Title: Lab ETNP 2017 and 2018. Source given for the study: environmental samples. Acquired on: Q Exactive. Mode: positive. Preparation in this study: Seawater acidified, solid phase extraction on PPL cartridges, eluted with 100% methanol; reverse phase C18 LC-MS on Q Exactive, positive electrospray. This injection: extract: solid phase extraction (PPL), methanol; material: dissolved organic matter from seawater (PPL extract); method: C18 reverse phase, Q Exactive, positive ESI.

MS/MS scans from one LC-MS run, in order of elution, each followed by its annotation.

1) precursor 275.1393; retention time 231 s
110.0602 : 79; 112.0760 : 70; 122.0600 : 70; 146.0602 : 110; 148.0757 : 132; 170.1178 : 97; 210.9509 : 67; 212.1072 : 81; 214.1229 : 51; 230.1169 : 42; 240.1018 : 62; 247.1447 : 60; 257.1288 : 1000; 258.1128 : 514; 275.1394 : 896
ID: Fragments: 258.1128 C15H16NO3+, 257.1288 C15H17N2O2+. Composition C15H19N2O3+; not identified further.

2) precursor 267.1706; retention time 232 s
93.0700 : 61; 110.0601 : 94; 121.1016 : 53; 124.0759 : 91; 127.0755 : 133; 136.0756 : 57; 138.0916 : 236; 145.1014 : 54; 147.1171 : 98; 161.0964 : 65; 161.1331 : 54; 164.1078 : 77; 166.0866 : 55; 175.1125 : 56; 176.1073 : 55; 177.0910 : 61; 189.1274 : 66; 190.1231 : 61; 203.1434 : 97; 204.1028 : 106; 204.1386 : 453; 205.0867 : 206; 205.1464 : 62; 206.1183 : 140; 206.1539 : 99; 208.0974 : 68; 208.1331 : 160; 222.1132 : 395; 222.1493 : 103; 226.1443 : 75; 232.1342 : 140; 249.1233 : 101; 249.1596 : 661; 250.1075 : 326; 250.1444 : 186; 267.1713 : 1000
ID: Fragments: 249.1596 C14H21N2O2+, 204.1386 C13H18NO+. Composition C14H23N2O3+; not identified further.

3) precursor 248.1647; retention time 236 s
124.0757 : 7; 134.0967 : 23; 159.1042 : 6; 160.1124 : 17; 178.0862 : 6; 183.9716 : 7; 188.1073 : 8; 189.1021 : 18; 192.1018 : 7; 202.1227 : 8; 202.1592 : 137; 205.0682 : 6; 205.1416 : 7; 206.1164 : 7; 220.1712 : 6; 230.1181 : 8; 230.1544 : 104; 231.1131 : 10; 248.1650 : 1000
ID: Main product ions: 230.1544 C15H20NO+, 202.1592 C14H20N+, 160.1124 C11H14N+, 134.0967 C9H12N+. C15H22NO2+; most likely C15H21NO2 as [M+H]+. No structure assigned.
